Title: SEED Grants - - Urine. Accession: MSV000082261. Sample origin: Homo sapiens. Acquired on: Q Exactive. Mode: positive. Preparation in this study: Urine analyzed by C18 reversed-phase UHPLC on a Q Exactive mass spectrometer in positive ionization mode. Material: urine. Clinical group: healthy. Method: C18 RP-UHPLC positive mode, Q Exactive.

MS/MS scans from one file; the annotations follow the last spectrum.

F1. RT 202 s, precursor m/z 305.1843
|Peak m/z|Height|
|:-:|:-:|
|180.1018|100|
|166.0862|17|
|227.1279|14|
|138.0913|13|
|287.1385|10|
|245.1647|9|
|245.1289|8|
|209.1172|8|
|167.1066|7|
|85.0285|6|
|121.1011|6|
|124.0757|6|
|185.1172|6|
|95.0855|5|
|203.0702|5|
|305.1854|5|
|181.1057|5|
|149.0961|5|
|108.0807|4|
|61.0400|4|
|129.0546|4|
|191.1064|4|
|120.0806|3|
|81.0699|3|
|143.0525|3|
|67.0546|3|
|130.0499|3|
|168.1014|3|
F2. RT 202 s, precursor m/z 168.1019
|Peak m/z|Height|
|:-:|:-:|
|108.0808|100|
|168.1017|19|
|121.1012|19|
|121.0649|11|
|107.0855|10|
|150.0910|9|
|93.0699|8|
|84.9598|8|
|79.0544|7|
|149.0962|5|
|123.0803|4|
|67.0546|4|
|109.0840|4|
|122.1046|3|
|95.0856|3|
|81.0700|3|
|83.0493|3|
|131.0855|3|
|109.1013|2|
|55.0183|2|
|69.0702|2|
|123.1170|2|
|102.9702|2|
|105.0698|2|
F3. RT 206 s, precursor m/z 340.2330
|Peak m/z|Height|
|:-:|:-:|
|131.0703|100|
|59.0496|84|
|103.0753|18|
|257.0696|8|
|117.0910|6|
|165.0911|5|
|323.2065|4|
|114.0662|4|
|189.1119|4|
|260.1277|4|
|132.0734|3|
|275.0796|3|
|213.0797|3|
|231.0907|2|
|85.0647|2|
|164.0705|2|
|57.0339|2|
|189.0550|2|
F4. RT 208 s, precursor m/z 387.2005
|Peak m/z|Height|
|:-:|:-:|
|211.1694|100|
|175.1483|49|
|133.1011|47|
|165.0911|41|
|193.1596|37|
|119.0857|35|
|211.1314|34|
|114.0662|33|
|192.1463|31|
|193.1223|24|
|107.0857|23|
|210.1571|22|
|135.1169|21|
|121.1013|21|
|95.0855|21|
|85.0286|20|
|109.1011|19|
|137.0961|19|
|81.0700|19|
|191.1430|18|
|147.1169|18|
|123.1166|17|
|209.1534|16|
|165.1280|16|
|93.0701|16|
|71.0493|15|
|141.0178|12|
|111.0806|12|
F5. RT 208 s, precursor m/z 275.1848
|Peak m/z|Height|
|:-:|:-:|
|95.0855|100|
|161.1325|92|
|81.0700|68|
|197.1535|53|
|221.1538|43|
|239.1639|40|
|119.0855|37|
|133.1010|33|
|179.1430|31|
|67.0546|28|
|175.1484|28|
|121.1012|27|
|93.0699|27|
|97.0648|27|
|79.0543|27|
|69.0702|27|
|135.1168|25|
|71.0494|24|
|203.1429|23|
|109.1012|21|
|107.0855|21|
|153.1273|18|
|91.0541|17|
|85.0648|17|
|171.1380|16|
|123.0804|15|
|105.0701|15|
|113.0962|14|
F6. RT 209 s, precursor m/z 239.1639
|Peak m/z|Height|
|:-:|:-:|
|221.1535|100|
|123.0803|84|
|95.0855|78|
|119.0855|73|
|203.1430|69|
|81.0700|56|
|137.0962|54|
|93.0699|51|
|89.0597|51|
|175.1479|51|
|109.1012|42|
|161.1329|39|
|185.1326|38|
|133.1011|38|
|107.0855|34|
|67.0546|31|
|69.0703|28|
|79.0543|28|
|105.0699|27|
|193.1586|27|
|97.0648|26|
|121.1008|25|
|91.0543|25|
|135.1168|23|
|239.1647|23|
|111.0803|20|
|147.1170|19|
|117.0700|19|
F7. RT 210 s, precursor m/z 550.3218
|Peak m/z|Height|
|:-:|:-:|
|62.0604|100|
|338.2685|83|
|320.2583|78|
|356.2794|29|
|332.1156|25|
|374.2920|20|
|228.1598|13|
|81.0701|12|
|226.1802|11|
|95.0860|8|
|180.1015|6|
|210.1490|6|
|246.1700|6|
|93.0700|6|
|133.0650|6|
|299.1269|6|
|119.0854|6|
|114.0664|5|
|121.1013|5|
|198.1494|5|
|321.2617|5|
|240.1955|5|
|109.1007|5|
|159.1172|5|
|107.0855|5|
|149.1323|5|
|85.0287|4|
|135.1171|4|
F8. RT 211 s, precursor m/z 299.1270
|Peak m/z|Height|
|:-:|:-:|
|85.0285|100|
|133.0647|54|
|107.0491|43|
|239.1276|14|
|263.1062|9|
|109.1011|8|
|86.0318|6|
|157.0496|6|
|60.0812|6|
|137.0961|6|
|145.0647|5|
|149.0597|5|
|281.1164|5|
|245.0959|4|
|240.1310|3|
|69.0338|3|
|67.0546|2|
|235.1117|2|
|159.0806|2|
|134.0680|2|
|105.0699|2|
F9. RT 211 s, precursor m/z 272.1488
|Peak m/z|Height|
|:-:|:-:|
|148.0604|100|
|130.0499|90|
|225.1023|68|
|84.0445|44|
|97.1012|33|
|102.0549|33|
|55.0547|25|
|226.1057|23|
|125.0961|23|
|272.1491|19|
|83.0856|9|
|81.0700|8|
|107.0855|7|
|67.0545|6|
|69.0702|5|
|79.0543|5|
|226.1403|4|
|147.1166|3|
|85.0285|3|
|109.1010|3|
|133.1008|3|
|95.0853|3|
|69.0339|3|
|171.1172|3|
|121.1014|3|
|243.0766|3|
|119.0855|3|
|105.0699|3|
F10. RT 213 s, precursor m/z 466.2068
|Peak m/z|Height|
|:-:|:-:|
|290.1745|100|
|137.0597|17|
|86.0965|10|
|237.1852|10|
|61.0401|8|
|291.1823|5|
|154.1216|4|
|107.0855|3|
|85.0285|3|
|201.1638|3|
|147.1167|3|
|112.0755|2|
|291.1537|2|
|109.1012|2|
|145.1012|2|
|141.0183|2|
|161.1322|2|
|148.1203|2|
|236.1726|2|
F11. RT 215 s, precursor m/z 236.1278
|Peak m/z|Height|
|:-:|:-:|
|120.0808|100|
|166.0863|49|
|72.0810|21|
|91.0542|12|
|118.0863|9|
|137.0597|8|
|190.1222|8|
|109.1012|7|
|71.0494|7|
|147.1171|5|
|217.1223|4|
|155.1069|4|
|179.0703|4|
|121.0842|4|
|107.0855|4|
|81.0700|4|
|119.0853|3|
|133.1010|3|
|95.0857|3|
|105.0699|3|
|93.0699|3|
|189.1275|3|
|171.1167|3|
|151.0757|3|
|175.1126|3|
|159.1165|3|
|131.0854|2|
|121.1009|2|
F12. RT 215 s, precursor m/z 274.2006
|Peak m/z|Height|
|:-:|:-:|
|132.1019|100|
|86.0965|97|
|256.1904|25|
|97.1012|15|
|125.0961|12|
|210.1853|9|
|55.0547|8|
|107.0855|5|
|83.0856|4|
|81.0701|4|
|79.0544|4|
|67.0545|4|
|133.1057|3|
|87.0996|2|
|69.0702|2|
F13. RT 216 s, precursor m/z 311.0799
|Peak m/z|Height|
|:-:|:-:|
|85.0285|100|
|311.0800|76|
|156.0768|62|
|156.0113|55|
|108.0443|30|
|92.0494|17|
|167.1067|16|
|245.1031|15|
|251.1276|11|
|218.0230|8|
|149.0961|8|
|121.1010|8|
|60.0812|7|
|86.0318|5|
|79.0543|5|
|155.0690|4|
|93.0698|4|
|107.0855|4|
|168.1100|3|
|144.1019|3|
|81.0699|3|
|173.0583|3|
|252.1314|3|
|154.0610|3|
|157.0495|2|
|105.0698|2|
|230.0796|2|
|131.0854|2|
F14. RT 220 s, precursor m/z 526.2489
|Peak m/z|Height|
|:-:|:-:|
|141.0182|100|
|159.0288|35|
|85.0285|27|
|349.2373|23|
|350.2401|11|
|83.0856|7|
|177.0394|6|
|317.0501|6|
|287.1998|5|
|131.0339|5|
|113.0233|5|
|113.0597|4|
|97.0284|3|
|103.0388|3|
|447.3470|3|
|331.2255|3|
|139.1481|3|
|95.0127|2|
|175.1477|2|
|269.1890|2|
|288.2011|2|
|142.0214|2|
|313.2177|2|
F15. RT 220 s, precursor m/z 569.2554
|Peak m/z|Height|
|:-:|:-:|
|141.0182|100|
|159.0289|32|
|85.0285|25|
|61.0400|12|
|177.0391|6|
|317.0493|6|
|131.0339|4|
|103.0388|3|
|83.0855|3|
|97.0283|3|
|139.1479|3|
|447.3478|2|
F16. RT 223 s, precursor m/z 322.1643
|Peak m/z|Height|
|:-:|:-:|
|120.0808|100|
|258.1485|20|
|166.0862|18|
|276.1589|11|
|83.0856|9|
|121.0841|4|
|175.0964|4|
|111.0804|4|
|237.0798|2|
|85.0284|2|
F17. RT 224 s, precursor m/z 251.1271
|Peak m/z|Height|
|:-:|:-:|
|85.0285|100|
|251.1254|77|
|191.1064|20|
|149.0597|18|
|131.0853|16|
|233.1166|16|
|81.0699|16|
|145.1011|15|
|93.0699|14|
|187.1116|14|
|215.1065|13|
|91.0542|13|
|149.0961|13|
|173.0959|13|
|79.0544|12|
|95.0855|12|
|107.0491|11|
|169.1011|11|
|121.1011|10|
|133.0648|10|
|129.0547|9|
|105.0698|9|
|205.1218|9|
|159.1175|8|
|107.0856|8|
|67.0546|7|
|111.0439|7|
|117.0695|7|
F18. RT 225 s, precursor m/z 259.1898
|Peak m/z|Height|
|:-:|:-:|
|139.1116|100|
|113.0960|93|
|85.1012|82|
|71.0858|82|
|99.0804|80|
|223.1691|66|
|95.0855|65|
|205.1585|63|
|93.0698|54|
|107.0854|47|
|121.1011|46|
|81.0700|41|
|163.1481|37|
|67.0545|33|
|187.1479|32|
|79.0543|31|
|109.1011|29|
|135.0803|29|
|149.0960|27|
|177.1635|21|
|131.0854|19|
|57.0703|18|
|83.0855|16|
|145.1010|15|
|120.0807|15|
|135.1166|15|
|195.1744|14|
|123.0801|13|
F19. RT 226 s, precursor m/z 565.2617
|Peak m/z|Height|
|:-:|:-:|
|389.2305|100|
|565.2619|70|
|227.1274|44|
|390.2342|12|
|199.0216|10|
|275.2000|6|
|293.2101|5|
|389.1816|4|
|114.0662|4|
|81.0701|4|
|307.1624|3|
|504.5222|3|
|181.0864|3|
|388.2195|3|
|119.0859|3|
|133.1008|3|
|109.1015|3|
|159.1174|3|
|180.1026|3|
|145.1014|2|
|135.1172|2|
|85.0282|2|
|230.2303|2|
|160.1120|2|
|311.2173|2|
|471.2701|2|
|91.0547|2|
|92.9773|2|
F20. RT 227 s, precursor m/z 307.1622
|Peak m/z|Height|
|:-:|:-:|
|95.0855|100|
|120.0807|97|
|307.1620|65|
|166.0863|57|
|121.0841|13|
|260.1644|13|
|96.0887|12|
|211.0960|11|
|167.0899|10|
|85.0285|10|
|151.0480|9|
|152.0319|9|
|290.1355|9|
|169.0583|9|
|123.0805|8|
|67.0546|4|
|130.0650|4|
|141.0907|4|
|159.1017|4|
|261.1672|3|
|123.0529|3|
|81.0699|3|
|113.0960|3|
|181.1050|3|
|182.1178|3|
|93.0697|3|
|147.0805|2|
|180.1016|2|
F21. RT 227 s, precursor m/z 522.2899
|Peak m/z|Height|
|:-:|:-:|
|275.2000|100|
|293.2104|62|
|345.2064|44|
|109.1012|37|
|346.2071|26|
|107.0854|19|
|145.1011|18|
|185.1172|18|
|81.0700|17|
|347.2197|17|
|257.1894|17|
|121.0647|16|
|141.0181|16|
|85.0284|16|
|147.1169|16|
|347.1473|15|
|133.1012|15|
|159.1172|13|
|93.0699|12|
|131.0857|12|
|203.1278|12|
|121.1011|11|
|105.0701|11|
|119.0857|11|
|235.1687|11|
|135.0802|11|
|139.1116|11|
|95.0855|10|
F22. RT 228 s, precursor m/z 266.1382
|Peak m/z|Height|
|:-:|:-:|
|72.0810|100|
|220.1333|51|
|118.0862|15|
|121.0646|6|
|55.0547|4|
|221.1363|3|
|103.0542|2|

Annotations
F1 (305.1843): Ion formula C17H25N2O3+; adduct and structure open. (p = 0.98)
F2 (168.1019): Ion formula C9H14NO2+; adduct and structure open.
F3 (340.2330): C15H34NO7+; most likely C15H30O7 as [M+NH4]+. No structure assigned. Class: Organooxygen compounds. (p = 0.99).
Ranked candidates for C15H30O7 [M+NH4]+: CC(O)COC(C)COC(C)COC(C)COC(C)C(=O)O (in silico) (0.17) | not listed (0.83)
F4 (387.2005): C19H31O8+; most likely C19H30O8 as [M+H]+. No structure assigned.
F5 (275.1848): C14H27O5+; most likely C14H26O5 as [M+H]+. No structure assigned. (p = 0.98)
F6 (239.1639): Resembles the [M+H-H2O]+ spectrum of 5-hydroxyculmorin (CC1(C)C(O)CCC2(C)C3C(O)CC2(C)C(O)C31, m/z 237.1849); the precursor differs by +O -CH2. (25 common, 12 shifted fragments) Ion formula C14H23O3+. The link is tentative. Co-elutes with F5, which gives this ion as a fragment: possibly formed in the source.
F7 (550.3218): Ion formula C26H48NO11+; adduct and structure open.
F8 (299.1270): Ion formula C18H19O4+; adduct and structure open.
F9 (272.1488): Ion formula C13H22NO5+; adduct and structure open. Class: Carboxylic acids and derivatives. (p = 0.99)
F10 (466.2068): C23H32NO9+; most likely C23H31NO9 as [M+H]+. No structure assigned. (p = 0.94)
F11 (236.1278): Putatively Phe-C4:0 (C13H17NO3, [M+H]+): CCCC(=O)NC(Cc1ccccc1)C(=O)O
F12 (274.2006): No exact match. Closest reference: 3-hydroxylauroyl leucine, CCCCCCCCCC(O)CC(=O)NC(CC(C)C)C(=O)O ([M+H]+ 330.2639), shifted by -56.0626 (-C4H8). 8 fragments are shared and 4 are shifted. That gives C14H27NO4 ([M+H]+). Probably C4H8 fewer (shorter chain); the site is not known.
F13 (311.0799): Ion formula C12H15N4O4S+; adduct and structure open. Class: Benzene and substituted derivatives. (p = 1.00)
F14 (526.2489): C22H40NO13+; most likely C22H36O13 as [M+NH4]+. No structure assigned. (p = 0.94)
F15 (569.2554): No annotation.
F16 (322.1643): C17H24NO5+; most likely C17H23NO5 as [M+H]+. No structure assigned.
Ranked candidates for C17H23NO5 [M+H]+: O=C(O)CCCCCCC(=O)NC(Cc1ccccc1)C(=O)O (in silico) (0.15) | not listed (0.85)
F17 (251.1271): Unknown.
F18 (259.1898): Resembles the [M+H]+ spectrum of FA 18:1;O2 (m/z 315.2530); the precursor differs by -C4H8. 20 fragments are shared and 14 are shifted. Likely C14H26O4, observed as [M+H]+. The formula is firmer than the structure.
F19 (565.2617): C27H42NaO11+; most likely C27H42O11 as [M+Na]+. No structure assigned.
Ranked candidates for C27H42O11 [M+Na]+: Cortolone-3-glucuronide, CC12CC(OC3OC(C(=O)O)C(O)C(O)C3O)CCC1CCC1C2C(=O)CC2(C)C1CCC2(O)C(O)CO (0.41) | CC12CCC(O)CC1CCC1C2C(O)CC2(C)C1CCC2(O)C(=O)COC1OC(C(=O)O)C(O)C(O)C1O (0.20) | CC12CCC(OC3OC(C(=O)O)C(O)C(O)C3O)CC1CCC1C2C(=O)CC2(C)C1CCC2(O)C(O)CO (0.09) | not listed (0.30)
F20 (307.1622): C14H24N2NaO4+; most likely C14H24N2O4 as [M+Na]+. No structure assigned. Class: Carboxylic acids and derivatives.
F21 (522.2899): C24H44NO11+; most likely C24H40O11 as [M+NH4]+. No structure assigned. Class: Fatty Acyls.
F22 (266.1382): Ion formula C14H20NO4+; adduct and structure open. Class: Carboxylic acids and derivatives.
